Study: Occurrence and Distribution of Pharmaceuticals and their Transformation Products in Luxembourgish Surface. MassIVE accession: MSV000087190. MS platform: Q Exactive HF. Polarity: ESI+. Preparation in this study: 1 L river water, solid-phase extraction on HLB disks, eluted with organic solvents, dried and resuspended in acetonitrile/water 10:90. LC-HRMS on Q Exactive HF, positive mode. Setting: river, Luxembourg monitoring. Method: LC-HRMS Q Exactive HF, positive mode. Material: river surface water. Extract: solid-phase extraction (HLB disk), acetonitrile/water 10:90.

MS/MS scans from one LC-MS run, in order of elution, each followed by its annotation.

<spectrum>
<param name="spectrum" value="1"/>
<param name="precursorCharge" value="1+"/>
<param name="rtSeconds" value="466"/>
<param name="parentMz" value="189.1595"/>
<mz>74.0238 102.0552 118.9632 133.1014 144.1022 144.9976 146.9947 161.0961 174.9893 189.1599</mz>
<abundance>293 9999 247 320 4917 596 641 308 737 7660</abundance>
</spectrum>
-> Ion formula C9H21N2O2+; adduct and structure open. Estimated probability 0.99.
Fragment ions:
- 189.1599 precursor
- 144.1022 C7H14NO2+ (loss of C2H7N)
- 102.0552 C4H8NO2+ (loss of C5H13N)

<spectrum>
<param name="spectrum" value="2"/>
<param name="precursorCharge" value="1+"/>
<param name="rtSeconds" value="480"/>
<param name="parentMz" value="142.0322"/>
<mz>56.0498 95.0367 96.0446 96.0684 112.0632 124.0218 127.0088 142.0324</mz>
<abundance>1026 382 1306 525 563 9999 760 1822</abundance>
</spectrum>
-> Ion formula C6H8NOS+; adduct and structure open. Estimated probability 1.00.
Fragment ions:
- 142.0324 precursor
- 124.0218 C6H6NS+ (loss of H2O)
- 96.0446 C5H6NO+ (loss of CH2S)
- 56.0498 C3H6N+ (loss of C3H2OS)

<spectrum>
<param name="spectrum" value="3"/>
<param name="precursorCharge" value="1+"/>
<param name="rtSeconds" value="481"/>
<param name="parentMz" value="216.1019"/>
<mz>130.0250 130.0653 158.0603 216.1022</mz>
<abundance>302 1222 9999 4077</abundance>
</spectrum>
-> Ion C13H14NO2+, likely [M+H]+ of C13H13NO2; structure open. Estimated probability 0.98.
Fragment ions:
- 216.1022 precursor
- 158.0603 C10H8NO+ (loss of C3H6O)
- 130.0653 C9H8N+ (loss of C4H6O2)

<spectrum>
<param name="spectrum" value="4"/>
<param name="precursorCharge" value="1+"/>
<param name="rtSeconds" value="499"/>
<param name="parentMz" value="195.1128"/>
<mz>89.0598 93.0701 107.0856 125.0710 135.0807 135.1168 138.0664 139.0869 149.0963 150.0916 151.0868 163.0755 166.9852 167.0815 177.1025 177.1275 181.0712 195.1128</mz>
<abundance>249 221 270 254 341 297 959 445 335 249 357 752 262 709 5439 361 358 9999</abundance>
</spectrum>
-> Ion formula C10H15N2O2+; adduct and structure open. Estimated probability 0.99.
Fragment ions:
- 195.1128 precursor
- 177.1025 C10H13N2O+ (loss of H2O)
- 167.0815 C8H11N2O2+ (loss of C2H4)
- 151.0868 C8H11N2O+ (loss of C2H4O)
- 150.0916 C9H12NO+ (loss of CH3NO)
- 139.0869 C7H11N2O+ (loss of C3H4O)
- 135.0807 C9H11O+ (loss of CH4N2O)
- 125.0710 C6H9N2O+ (loss of C4H6O)
- 107.0856 C8H11+ (loss of C2H4N2O2)
- 93.0701 C7H9+

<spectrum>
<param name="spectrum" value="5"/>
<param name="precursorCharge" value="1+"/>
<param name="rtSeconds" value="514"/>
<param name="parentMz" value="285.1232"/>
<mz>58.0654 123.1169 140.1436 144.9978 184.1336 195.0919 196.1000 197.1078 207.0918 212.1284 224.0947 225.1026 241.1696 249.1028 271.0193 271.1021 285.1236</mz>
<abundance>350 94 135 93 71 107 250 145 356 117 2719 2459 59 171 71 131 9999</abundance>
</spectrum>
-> Ion C16H17N2O3+, likely [M+H]+ of C16H16N2O3; structure open. Estimated probability 0.81.
Ranked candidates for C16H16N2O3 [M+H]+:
- 5-(9H-pyrido[3,4-b]indol-1-yl)pent-4-ene-1,2,3-triol, OCC(O)C(O)C=Cc1nccc2c1[nH]c1ccccc12, p=46%
- none of these, p=54%
Fragment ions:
- 285.1236 precursor
- 249.1028 C16H13N2O+ (loss of 2 H2O)
- 225.1026 C14H13N2O+ (loss of C2H4O2)
- 224.0947 C14H12N2O+•
- 207.0918 C14H11N2+ (loss of C2H6O3)
- 197.1078 C13H13N2+ (loss of C3H4O3)
- 58.0654 C3H8N+

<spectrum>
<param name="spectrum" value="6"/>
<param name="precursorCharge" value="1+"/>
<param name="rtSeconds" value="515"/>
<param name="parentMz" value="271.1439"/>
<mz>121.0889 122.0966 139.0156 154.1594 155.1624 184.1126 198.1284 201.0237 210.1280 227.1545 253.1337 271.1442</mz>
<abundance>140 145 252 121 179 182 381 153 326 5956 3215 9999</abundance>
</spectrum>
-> Ion C16H19N2O2+, likely [M+H]+ of C16H18N2O2; structure open. Estimated probability 0.97.
Fragment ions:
- 271.1442 precursor
- 253.1337 C16H17N2O+ (loss of H2O)
- 227.1545 C15H19N2+ (loss of CO2)
- 210.1280 C15H16N+ (loss of CH3NO2)
- 198.1284 C14H16N+ (loss of C2H3NO2)

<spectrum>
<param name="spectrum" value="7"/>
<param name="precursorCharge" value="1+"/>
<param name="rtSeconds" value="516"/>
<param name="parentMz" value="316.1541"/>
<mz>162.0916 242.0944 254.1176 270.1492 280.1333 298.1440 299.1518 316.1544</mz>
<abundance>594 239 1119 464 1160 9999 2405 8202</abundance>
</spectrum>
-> Ion C18H22NO4+, likely [M+H]+ of C18H21NO4; structure open. Estimated probability 0.95.
Ranked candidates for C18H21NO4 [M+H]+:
- Codeine-N-oxide, COc1ccc2c3c1OC1C(O)C=CC4C(C2)[N+](C)([O-])CCC341, p=27%
- Cc1ccc2c3c1OC1C(=O)CCC4(O)C(C2)[N+](C)([O-])CCC314, p=17%
- none of these, p=56%
Fragment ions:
- 316.1544 precursor
- 299.1518 C18H21NO3+•
- 298.1440 C18H20NO3+ (loss of H2O)
- 280.1333 C18H18NO2+ (loss of 2 H2O)
- 270.1492 C17H20NO2+ (loss of CH2O2)
- 254.1176 C16H16NO2+ (loss of C2H6O2)
- 162.0916 C10H12NO+

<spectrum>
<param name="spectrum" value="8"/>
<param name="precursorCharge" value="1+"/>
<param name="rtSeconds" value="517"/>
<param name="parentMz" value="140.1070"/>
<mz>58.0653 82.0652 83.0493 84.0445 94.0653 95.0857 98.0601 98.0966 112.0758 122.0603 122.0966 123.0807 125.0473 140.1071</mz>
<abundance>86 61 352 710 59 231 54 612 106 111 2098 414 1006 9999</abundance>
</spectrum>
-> Ion C8H14NO+, likely [M+H]+ of C8H13NO; structure open. Estimated probability 0.95.
Ranked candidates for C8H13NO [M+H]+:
- 5-imino-3,3-dimethylcyclohexan-1-one, CC1(C)CC(=N)CC(=O)C1, p=21%
- CC1=CC(=O)CC(C)(C)N1 (in silico), p=3%
- none of these, p=76%
Fragment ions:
- 140.1071 precursor
- 123.0807 C8H11O+ (loss of NH3)
- 122.0966 C8H12N+ (loss of H2O)
- 112.0758 C6H10NO+ (loss of C2H4)
- 98.0966 C6H12N+ (loss of C2H2O)
- 95.0857 C7H11+ (loss of CH3NO)
- 84.0445 C4H6NO+ (loss of C4H8)
- 83.0493 C5H7O+ (loss of C3H7N)
- 58.0653 C3H8N+ (loss of C5H6O)

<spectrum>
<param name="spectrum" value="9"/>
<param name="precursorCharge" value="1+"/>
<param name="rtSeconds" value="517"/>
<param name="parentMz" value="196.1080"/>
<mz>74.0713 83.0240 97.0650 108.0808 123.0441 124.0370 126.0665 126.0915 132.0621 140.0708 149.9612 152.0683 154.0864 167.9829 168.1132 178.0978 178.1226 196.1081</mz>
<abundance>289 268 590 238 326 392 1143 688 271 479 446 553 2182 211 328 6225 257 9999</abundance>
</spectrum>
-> Ion formula C9H14N3O2+; adduct and structure open. Estimated probability 0.99.
Fragment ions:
- 196.1081 precursor
- 178.0978 C9H12N3O+ (loss of H2O)
- 168.1132 C8H14N3O+ (loss of CO)
- 154.0864 C8H12NO2+ (loss of CH2N2)
- 140.0708 C7H10NO2+ (loss of C2H4N2)
- 126.0915 C7H12NO+ (loss of C2H2N2O)
- 126.0665 C5H8N3O+ (loss of C4H6O)
- 123.0441 C7H7O2+ (loss of C2H7N3)
- 97.0650 C6H9O+ (loss of C3H5N3O)
- 83.0240 C3H3N2O+

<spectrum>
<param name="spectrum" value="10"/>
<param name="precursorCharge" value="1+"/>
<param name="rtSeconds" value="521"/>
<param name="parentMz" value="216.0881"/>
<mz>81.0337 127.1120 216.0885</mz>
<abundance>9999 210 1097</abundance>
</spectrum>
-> Ion C10H10N5O+, likely [M+H]+ of C10H9N5O; structure open. Estimated probability 0.96.
Ranked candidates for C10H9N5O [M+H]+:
- kinetin, c1coc(CNc2[nH]cnc3ncnc2-3)c1, p=21%
- N-(furan-2-ylmethyl)-1H-pyrazolo[5,4-d]pyrimidin-4-amine, c1coc(CN=c2ncnc3[nH][nH]cc2-3)c1, p=5%
- none of these, p=74%
Fragment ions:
- 216.0885 precursor
- 81.0337 C5H5O+

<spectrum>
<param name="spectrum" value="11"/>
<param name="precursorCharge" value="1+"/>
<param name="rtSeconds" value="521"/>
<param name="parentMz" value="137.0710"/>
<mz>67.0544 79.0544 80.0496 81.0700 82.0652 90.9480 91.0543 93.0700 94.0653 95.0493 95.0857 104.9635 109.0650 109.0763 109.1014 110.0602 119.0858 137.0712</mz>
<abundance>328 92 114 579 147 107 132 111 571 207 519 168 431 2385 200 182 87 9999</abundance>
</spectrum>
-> Ion formula C7H9N2O+; adduct and structure open. Estimated probability 1.00.
Fragment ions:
- 137.0712 precursor
- 110.0602 C6H8NO+ (loss of HCN)
- 109.0763 C6H9N2+ (loss of CO)
- 95.0493 C6H7O+ (loss of CH2N2)
- 94.0653 C6H8N+ (loss of HNCO)
- 82.0652 C5H8N+ (loss of C2HNO)
- 81.0700 C6H9+ (loss of CN2O)
- 80.0496 C5H6N+ (loss of C2H3NO)
- 67.0544 C5H7+ (loss of C2H2N2O)

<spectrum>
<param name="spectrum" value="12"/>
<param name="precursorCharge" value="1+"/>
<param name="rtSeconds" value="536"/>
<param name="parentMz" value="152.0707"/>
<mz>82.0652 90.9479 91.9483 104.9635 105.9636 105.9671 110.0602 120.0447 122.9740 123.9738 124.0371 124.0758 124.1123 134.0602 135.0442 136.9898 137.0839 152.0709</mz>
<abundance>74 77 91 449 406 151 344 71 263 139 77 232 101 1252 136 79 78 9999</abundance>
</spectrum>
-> Ion formula C8H10NO2+; adduct and structure open. Estimated probability 1.00.
Ranked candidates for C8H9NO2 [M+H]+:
- Acetaminophen, CC(=O)Nc1ccc(O)cc1, p=6%
- 2,6,7,8-tetrahydro-1,2-benzoxazin-5-one, O=C1CCCC2=C1C=CNO2, p=4%
- none of these, p=90%
Fragment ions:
- 152.0709 precursor
- 135.0442 C8H7O2+ (loss of NH3)
- 134.0602 C8H8NO+ (loss of H2O)
- 124.0758 C7H10NO+ (loss of CO)
- 120.0447 C7H6NO+ (loss of CH4O)
- 110.0602 C6H8NO+ (loss of C2H2O)
- 82.0652 C5H8N+ (loss of C3H2O2)

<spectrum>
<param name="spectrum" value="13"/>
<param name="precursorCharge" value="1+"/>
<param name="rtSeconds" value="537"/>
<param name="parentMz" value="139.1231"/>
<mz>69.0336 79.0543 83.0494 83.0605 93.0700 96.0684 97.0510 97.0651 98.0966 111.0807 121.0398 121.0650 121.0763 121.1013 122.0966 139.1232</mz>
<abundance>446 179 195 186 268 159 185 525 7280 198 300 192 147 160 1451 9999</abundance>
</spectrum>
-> Ion formula C8H15N2+; adduct and structure open. Estimated probability 1.00.
Fragment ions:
- 139.1232 precursor
- 122.0966 C8H12N+ (loss of NH3)
- 98.0966 C6H12N+ (loss of C2H3N)

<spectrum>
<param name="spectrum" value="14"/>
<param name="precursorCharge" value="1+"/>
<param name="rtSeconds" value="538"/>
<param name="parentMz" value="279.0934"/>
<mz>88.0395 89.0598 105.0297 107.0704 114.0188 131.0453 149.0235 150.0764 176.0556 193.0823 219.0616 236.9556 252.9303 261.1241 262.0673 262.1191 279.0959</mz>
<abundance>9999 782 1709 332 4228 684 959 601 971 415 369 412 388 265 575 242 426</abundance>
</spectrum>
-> Ion formula probably C8H15N4O7+. Estimated probability 0.84.
Fragment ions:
- 279.0959 precursor
- 262.0673 C8H12N3O7+ (loss of NH3)
- 193.0823 C6H13N2O5+ (loss of C2H2N2O2)
- 176.0556 C6H10NO5+
- 150.0764 C5H12NO4+
- 131.0453 C4H7N2O3+
- 114.0188 C4H4NO3+
- 105.0297 C2H5N2O3+
- 89.0598 C4H9O2+
- 88.0395 C3H6NO2+

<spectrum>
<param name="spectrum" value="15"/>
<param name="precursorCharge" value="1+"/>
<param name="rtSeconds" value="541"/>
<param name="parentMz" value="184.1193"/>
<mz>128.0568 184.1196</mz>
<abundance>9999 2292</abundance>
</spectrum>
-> Ion C7H14N5O+, likely [M+H]+ of C7H13N5O; structure open. Likely class: Triazines. Estimated probability 0.99.
Ranked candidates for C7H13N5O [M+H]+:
- Terbutylazine-desethyl-2-hydroxy, CC(C)(C)Nc1nc(N)nc(O)n1, p=30%
- none of these, p=70%

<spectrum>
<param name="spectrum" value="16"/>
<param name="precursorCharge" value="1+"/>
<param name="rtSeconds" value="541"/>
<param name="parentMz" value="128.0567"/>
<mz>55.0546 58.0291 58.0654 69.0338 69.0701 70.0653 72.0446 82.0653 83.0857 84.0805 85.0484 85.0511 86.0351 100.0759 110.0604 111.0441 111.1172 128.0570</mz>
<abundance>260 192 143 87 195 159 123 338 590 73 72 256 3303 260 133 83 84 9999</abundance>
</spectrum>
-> Ion C3H6N5O+, likely [M+H]+ of C3H5N5O; structure open. Likely class: Triazines. Estimated probability 0.95.
Ranked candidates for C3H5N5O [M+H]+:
- Ammeline, Nc1nc(N)nc(O)n1, p=42%
- none of these, p=58%

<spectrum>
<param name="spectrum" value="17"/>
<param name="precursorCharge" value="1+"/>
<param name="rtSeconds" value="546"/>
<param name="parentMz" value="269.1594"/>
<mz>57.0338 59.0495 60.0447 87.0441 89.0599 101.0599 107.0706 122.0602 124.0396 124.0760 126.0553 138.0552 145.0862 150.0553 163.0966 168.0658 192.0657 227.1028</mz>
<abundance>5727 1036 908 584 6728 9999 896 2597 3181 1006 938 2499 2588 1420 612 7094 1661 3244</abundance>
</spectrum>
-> Ion C11H25O7+, likely [M+H]+ of C11H24O7; structure open. Estimated probability 0.97.
Ranked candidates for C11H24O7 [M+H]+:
- 1,3-bis[2-(2-hydroxyethoxy)ethoxy]propan-2-ol, OCCOCCOCC(O)COCCOCCO, p=20%
- OCCOCCOCC(CO)OCCOCCO (in silico), p=4%
- none of these, p=76%
Fragment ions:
- 163.0966 C7H15O4+
- 145.0862 C7H13O3+
- 107.0706 C4H11O3+
- 101.0599 C5H9O2+
- 89.0599 C4H9O2+
- 87.0441 C4H7O2+
- 59.0495 C3H7O+
- 57.0338 C3H5O+

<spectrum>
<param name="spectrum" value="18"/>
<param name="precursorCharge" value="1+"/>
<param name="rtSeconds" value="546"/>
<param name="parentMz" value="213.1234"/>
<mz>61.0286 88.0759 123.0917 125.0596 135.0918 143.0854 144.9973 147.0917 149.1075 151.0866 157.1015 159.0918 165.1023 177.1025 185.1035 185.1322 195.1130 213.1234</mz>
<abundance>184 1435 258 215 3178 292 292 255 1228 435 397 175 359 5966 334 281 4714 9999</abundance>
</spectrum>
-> Ion C10H17N2O3+, likely [M+H]+ of C10H16N2O3; structure open. Likely class: Diazines. Estimated probability 0.97.
Ranked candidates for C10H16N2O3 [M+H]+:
- Cc1cnc(C)c(CC(O)C(O)CO)n1 (in silico), p=8%
- 4-(5,6-dimethylpyrazin-2-yl)butane-1,2,3-triol, Cc1ncc(CC(O)C(O)CO)nc1C, p=7%
- Cc1cnc(CC(O)C(O)CO)c(C)n1 (in silico), p=4%
- none of these, p=81%
Fragment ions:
- 213.1234 precursor
- 195.1130 C10H15N2O2+ (loss of H2O)
- 177.1025 C10H13N2O+ (loss of 2 H2O)
- 165.1023 C9H13N2O+ (loss of CH4O2)
- 151.0866 C8H11N2O+ (loss of C2H6O2)
- 149.1075 C9H13N2+ (loss of CH2O2 + H2O)
- 147.0917 C9H11N2+ (loss of CH6O3)
- 135.0918 C8H11N2+ (loss of C2H6O3)
- 123.0917 C7H11N2+ (loss of C3H6O3)
- 88.0759 C4H10NO+

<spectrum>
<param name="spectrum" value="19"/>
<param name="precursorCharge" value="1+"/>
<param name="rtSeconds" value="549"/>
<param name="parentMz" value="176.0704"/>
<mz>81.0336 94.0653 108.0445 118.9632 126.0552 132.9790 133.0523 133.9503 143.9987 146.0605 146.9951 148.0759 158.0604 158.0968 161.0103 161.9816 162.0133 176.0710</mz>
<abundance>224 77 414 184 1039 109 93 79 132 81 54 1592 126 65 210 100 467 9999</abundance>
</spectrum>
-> Ion formula C10H10NO2+; adduct and structure open. Estimated probability 0.99.
Fragment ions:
- 176.0710 precursor
- 158.0604 C10H8NO+ (loss of H2O)
- 148.0759 C9H10NO+ (loss of CO)
- 146.0605 C9H8NO+ (loss of CH2O)
- 126.0552 C6H8NO2+ (loss of C4H2)
- 108.0445 C6H6NO+ (loss of C4H4O)
- 94.0653 C6H8N+ (loss of C4H2O2)
- 81.0336 C5H5O+ (loss of C5H5NO)

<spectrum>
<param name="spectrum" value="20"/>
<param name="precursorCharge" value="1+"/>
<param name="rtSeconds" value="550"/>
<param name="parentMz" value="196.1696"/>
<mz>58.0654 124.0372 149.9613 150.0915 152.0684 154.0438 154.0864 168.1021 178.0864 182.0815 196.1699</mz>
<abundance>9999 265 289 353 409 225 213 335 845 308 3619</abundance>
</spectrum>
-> Ion formula C12H22NO+; adduct and structure open. Estimated probability 0.98.
Ranked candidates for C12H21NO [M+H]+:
- CC(C)C=C1CCC(CN(C)C)C1=O, p=5%
- 2-butylidene-5-[(dimethylamino)methyl]cyclopentan-1-one, CCCC=C1CCC(CN(C)C)C1=O, p=4%
- Calyxamine B, CC(=O)C=C1CC(C)(C)NC(C)(C)C1, p=4%
- none of these, p=87%
Fragment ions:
- 196.1699 precursor
- 58.0654 C3H8N+

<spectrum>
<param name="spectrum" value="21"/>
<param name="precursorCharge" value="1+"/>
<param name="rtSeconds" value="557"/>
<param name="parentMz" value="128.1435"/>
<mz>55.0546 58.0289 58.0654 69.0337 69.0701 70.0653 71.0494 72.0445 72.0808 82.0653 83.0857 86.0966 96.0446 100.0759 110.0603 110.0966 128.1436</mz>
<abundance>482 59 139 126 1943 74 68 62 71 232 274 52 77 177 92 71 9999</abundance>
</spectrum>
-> Ion formula C8H18N+; adduct and structure open. Estimated probability 1.00.
Fragment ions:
- 128.1436 precursor
- 83.0857 C6H11+ (loss of C2H7N)
- 69.0701 C5H9+ (loss of C3H9N)
- 58.0654 C3H8N+ (loss of C5H10)
- 55.0546 C4H7+ (loss of C4H11N)

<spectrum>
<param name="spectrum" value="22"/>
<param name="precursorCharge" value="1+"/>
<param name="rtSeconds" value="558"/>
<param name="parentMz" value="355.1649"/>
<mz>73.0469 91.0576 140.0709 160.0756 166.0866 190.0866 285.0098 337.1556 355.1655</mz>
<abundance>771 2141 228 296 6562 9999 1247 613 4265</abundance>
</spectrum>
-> Ion C20H23N2O4+, likely [M+H]+ of C20H22N2O4; structure open. Estimated probability 0.88.
Ranked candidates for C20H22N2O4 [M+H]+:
- COc1ccc2c(c1)NC(=O)C21CCN2C(=O)C3=C(C)OCCC3CC21, p=12%
- none of these, p=88%
Fragment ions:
- 355.1655 precursor
- 337.1556 C20H21N2O3+ (loss of H2O)
- 190.0866 C11H12NO2+
- 166.0866 C9H12NO2+

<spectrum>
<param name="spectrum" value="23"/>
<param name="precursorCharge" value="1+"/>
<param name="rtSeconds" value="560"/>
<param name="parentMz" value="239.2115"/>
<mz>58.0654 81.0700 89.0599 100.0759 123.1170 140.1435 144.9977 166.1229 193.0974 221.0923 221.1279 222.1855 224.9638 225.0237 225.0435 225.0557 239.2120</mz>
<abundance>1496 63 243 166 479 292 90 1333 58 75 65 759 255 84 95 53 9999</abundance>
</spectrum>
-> Ion C14H27N2O+, likely [M+H]+ of C14H26N2O; structure open. Estimated probability 0.81.
Ranked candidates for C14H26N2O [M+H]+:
- 1-(2,2,6,6-tetramethylpiperidin-4-yl)piperidin-2-one, CC1(C)CC(N2CCCCC2=O)CC(C)(C)N1, p=42%
- 3-methyl-N-(2,2,6,6-tetramethylpiperidin-4-yl)but-2-enamide, CC(C)=CC(=O)NC1CC(C)(C)NC(C)(C)C1, p=11%
- 2-methyl-N-(2,2,6,6-tetramethylpiperidin-4-yl)but-2-enamide, CC=C(C)C(=O)NC1CC(C)(C)NC(C)(C)C1, p=4%
- N-(2,2,6,6-tetramethylpiperidin-4-yl)cyclobutanecarboxamide, CC1(C)CC(NC(=O)C2CCC2)CC(C)(C)N1, p=3%
- none of these, p=40%
Fragment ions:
- 239.2120 precursor
- 222.1855 C14H24NO+ (loss of NH3)
- 166.1229 C10H16NO+ (loss of C4H11N)
- 140.1435 C9H18N+ (loss of C5H9NO)
- 123.1170 C9H15+
- 100.0759 C5H10NO+
- 81.0700 C6H9+
- 58.0654 C3H8N+

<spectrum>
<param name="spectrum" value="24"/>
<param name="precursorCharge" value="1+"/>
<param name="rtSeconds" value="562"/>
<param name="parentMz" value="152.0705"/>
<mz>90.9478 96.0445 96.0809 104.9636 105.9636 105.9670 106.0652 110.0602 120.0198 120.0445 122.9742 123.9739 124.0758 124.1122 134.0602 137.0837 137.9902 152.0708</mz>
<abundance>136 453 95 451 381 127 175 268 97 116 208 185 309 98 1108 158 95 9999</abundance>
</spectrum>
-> Ion formula C8H10NO2+; adduct and structure open. Estimated probability 1.00.
Ranked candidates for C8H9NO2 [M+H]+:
- Acetaminophen, CC(=O)Nc1ccc(O)cc1, p=6%
- 2,6,7,8-tetrahydro-1,2-benzoxazin-5-one, O=C1CCCC2=C1C=CNO2, p=4%
- none of these, p=90%
Fragment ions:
- 152.0708 precursor
- 134.0602 C8H8NO+ (loss of H2O)
- 124.0758 C7H10NO+ (loss of CO)
- 120.0445 C7H6NO+ (loss of CH4O)
- 110.0602 C6H8NO+ (loss of C2H2O)
- 106.0652 C7H8N+ (loss of CH2O2)
- 96.0809 C6H10N+ (loss of C2O2)
- 96.0445 C5H6NO+ (loss of C3H4O)

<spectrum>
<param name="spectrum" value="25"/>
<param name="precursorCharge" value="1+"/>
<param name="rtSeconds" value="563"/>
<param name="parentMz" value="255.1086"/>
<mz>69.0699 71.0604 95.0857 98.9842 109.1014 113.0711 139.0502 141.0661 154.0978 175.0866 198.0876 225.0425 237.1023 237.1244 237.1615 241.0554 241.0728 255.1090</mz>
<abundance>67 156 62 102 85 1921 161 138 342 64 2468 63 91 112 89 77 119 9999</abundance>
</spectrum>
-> Ion C10H15N4O4+, likely [M+H]+ of C10H14N4O4; structure open. Estimated probability 0.94.
Fragment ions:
- 255.1090 precursor
- 198.0876 C8H12N3O3+ (loss of C2H3NO)
- 154.0978 C7H12N3O+
- 141.0661 C6H9N2O2+
- 139.0502 C6H7N2O2+
- 113.0711 C5H9N2O+
- 71.0604 C3H7N2+

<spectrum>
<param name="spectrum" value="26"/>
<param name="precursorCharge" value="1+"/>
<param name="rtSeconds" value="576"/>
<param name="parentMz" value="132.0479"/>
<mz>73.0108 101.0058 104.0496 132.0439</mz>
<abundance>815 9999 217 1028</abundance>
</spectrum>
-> Ion formula C5H10NOS+; adduct and structure open. Estimated probability 1.00.
Fragment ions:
- 101.0058 C4H5OS+ (loss of CH5N)
- 73.0108 C3H5S+ (loss of C2H5NO)

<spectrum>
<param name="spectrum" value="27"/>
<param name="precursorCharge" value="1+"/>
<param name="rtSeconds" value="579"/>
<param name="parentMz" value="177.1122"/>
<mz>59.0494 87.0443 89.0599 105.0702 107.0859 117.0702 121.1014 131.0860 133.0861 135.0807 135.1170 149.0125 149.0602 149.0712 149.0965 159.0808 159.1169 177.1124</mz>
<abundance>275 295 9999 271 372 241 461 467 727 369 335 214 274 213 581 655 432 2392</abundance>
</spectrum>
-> Ion formula C8H17O4+; adduct and structure open. Estimated probability 1.00.
Fragment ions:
- 177.1124 precursor
- 133.0861 C6H13O3+ (loss of C2H4O)
- 89.0599 C4H9O2+ (loss of C4H8O2)

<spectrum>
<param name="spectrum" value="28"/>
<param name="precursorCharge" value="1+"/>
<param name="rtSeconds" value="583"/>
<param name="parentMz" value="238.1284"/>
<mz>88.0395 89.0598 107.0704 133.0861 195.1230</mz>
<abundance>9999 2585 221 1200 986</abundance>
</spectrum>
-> Ion formula C9H20NO6+; adduct and structure open. Likely class: Carboxylic acids and derivatives. Estimated probability 1.00.
Fragment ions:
- 195.1230 C8H19O5+ (loss of HNCO)
- 133.0861 C6H13O3+
- 89.0598 C4H9O2+
- 88.0395 C3H6NO2+

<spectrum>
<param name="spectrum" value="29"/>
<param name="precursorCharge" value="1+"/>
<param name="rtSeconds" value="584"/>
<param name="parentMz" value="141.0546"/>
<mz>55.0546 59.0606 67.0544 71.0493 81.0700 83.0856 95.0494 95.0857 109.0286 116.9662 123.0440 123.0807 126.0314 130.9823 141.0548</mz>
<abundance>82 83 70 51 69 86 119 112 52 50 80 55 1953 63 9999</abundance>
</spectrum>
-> Ion C7H9O3+, likely [M+H]+ of C7H8O3; structure open. Likely class: Pyrans. Estimated probability 0.99.
Ranked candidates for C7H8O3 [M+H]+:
- Ethyl maltol, CCc1occc(=O)c1O, p=38%
- 3-ethyl-5-hydroxypyran-4-one, CCc1cocc(O)c1=O, p=9%
- 2,6-dihydroxy-4-methylcyclohexa-2,5-dien-1-one, CC1C=C(O)C(=O)C(O)=C1, p=5%
- 3-Methoxycatechol, COc1cccc(O)c1O, p=4%
- none of these, p=44%
Fragment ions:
- 141.0548 precursor
- 126.0314 C6H6O3+•
- 123.0440 C7H7O2+ (loss of H2O)
- 95.0494 C6H7O+ (loss of CH2O2)
- 55.0546 C4H7+ (loss of C3H2O3)
